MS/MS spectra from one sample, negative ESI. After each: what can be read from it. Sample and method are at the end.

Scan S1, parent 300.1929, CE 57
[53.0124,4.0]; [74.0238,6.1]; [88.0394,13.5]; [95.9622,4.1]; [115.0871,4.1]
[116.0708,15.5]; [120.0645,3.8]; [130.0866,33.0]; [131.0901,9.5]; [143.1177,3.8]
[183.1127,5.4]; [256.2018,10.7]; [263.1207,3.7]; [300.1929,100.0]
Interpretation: C14H26N3O4-; most likely C14H27N3O4 as [M-H]-. No structure assigned. RT = 140 s.
Candidates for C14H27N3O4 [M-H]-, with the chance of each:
Ala-Val-Ile, CCC(C)C(NC(=O)C(NC(=O)C(C)N)C(C)C)C(=O)O (10%)
Ala-Val-Leu, CC(C)CC(NC(=O)C(NC(=O)C(C)N)C(C)C)C(=O)O (8%)
none of these (82%)

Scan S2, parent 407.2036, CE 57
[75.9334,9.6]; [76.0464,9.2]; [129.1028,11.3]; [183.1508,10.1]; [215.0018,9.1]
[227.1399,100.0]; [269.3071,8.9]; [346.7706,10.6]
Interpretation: Unknown. RT = 142 s

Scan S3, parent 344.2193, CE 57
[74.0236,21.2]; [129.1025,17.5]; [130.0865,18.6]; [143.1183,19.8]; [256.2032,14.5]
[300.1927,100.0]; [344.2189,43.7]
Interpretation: C16H30N3O5-; most likely C16H31N3O5 as [M-H]-. No structure assigned. RT = 142 s.
Candidates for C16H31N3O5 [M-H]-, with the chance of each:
Ile-Ile-Thr, CCC(C)C(N)C(=O)NC(C(=O)NC(C(=O)O)C(C)O)C(C)CC (8%)
Ile-Leu-Thr, CCC(C)C(N)C(=O)NC(CC(C)C)C(=O)NC(C(=O)O)C(C)O (5%)
Leu-Leu-Thr, CC(C)CC(N)C(=O)NC(CC(C)C)C(=O)NC(C(=O)O)C(C)O (5%)
Leu-Ile-Thr, CCC(C)C(NC(=O)C(N)CC(C)C)C(=O)NC(C(=O)O)C(C)O (5%)
none of these (77%)

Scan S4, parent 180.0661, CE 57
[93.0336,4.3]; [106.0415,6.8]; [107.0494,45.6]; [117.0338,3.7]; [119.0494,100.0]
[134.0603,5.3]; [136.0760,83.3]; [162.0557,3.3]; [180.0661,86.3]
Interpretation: The ion is C9H10NO3-. RT = 142 s

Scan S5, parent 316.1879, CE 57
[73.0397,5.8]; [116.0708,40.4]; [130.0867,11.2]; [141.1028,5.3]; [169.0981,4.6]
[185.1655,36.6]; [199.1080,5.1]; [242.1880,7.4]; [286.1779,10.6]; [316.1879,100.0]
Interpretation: C14H26N3O5-; most likely C14H27N3O5 as [M-H]-. No structure assigned. RT = 142 s.
Candidates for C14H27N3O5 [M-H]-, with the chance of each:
Ser-Ile-Val, CCC(C)C(NC(=O)C(N)CO)C(=O)NC(C(=O)O)C(C)C (17%)
Ser-Leu-Val, CC(C)CC(NC(=O)C(N)CO)C(=O)NC(C(=O)O)C(C)C (16%)
none of these (67%)

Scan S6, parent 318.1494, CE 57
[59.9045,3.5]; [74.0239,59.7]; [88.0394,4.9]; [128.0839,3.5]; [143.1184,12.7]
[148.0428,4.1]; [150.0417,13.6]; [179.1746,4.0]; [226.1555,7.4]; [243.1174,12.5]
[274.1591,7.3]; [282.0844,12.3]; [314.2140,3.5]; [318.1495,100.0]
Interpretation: C13H24N3O4S-; most likely C13H25N3O4S as [M-H]-. No structure assigned. Likely class: Carboxylic acids and derivatives. RT = 143 s.
Candidates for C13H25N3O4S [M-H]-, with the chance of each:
Met-Ile-Gly, CCC(C)C(NC(=O)C(N)CCSC)C(=O)NCC(=O)O (17%)
Met-Leu-Gly, CSCCC(N)C(=O)NC(CC(C)C)C(=O)NCC(=O)O (16%)
none of these (67%)

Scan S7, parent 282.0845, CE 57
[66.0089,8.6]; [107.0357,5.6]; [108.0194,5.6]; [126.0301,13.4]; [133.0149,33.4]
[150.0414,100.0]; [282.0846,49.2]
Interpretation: C10H13N5O5, seen as [M-H]-. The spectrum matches Guanosine, Nc1nc(=O)c2ncn(C3OC(CO)C(O)C3O)c2[nH]1 (MSI level 2). RT = 143 s

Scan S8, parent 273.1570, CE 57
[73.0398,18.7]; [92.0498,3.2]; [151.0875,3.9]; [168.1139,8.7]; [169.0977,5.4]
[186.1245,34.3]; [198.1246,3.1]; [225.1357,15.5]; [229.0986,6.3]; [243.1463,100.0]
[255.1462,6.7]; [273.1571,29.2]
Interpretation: C11H21N4O4-; most likely C11H22N4O4 as [M-H]-. No structure assigned. Likely class: Carboxylic acids and derivatives. RT = 143 s.
Candidates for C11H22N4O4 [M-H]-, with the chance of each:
CC(C)CC(NC(=O)C(N)CO)C(=O)NCC(N)=O (23%)
CCC(C)C(NC(=O)C(N)CO)C(=O)NCC(N)=O (in silico) (3%)
none of these (74%)

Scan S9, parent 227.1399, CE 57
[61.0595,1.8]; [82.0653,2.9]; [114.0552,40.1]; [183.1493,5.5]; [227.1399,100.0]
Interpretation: C11H19N2O3-; most likely C11H20N2O3 as [M-H]-. No structure assigned. Likely class: Carboxylic acids and derivatives. RT = 144 s.
Candidates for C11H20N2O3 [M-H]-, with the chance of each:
Leucylproline, CC(C)CC(N)C(=O)N1CCCC1C(=O)O (30%)
H-Ile-Pro-OH, CCC(C)C(N)C(=O)N1CCCC1C(=O)O (18%)
none of these (52%)

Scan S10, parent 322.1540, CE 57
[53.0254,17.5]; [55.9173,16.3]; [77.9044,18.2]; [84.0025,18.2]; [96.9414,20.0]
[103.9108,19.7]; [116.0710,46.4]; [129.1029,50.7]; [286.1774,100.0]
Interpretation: C13H25ClN3O4-; most likely C13H25N3O4 as [M+Cl]-. No structure assigned. RT = 145 s.
Candidates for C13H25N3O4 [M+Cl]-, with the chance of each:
Ile-Gly-Val, CCC(C)C(N)C(=O)NCC(=O)NC(C(=O)O)C(C)C (11%)
Leu-Gly-Val, CC(C)CC(N)C(=O)NCC(=O)NC(C(=O)O)C(C)C (10%)
none of these (79%)

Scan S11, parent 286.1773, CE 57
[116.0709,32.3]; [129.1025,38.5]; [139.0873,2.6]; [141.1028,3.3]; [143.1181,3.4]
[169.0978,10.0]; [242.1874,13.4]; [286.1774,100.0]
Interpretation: The ion is C13H24N3O4-. Likely class: Polypeptides. Possibly formed in the source. RT = 145 s

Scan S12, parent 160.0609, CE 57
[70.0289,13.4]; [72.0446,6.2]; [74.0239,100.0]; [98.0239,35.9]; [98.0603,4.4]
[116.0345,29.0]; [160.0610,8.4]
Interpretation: Level 2: C6H11NO4 | [M-H]- | CC(=O)NC(C(=O)O)C(C)O. RT = 146 s

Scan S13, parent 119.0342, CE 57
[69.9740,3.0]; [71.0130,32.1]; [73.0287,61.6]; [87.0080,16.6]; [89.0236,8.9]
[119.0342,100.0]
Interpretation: The ion is C4H7O4-. RT = 147 s

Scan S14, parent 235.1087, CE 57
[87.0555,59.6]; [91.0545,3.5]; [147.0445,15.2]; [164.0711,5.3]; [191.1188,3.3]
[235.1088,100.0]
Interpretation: C12H16N2O3, seen as [M-H]-. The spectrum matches Ala-phe, CC(N)C(=O)NC(Cc1ccccc1)C(=O)O (MSI level 2). (Organic acids and derivatives / Carboxylic acids and derivatives). RT = 147 s

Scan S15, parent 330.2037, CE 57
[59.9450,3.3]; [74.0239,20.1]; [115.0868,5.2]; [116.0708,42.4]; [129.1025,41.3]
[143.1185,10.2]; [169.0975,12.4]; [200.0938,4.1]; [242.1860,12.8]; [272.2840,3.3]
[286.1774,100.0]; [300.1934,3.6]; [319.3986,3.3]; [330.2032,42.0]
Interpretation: C15H28N3O5-; most likely C15H29N3O5 as [M-H]-. No structure assigned. RT = 147 s.
Candidates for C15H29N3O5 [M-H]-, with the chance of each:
Leu-Thr-Val, CC(C)CC(N)C(=O)NC(C(=O)NC(C(=O)O)C(C)C)C(C)O (15%)
Ile-Thr-Val, CCC(C)C(N)C(=O)NC(C(=O)NC(C(=O)O)C(C)C)C(C)O (11%)
none of these (74%)

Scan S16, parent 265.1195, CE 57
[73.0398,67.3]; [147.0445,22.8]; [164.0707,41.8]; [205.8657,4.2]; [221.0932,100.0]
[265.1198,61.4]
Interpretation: [M-H]- of C13H18N2O4: H-Thr-Phe-OH, CC(O)C(N)C(=O)NC(Cc1ccccc1)C(=O)O, or an isomer much like it. Likely class: Carboxylic acids and derivatives. RT = 148 s.
Candidates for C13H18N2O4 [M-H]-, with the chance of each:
H-Thr-Phe-OH, CC(O)C(N)C(=O)NC(Cc1ccccc1)C(=O)O (95%)
none of these (5%)

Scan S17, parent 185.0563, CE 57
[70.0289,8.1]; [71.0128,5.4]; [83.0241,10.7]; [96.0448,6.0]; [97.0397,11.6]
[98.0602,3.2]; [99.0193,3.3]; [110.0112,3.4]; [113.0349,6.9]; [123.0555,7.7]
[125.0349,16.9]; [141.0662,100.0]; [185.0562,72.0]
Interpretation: The ion is C7H9N2O4-. Likely class: Carboxylic acids and derivatives. RT = 149 s

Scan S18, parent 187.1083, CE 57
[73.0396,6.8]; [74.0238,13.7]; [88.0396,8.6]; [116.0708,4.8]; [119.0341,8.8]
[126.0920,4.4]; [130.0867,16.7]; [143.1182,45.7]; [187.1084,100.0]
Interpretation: C8H15N2O3-; most likely C8H16N2O3 as [M-H]-. No structure assigned. Likely class: Carboxylic acids and derivatives. RT = 152 s.
Candidates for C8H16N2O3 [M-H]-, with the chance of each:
Gly-Leu, CC(C)CC(NC(=O)CN)C(=O)O (45%)
Ala-Val, CC(N)C(=O)NC(C(=O)O)C(C)C (9%)
Gly-Ile, CCC(C)C(NC(=O)CN)C(=O)O (6%)
none of these (40%)

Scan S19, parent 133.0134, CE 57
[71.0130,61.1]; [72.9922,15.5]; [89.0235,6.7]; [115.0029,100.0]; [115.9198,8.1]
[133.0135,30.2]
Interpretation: The ion is C4H5O5-. RT = 155 s

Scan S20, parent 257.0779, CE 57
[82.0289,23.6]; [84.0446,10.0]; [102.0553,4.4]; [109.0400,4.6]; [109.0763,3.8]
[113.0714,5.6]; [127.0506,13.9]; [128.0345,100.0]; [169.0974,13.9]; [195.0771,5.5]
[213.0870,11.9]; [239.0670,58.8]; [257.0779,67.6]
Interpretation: The ion is C10H13N2O6-. Likely class: Carboxylic acids and derivatives. RT = 155 s

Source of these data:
Instrument: Thermo Q Exactive HF hybrid Orbitrap
Sample metadata: dose: 20 µM; medium: Brain Heart Infusion; run type: medium control; treatment: Milnacipranhydrochloride; material: bacterial growth medium
Data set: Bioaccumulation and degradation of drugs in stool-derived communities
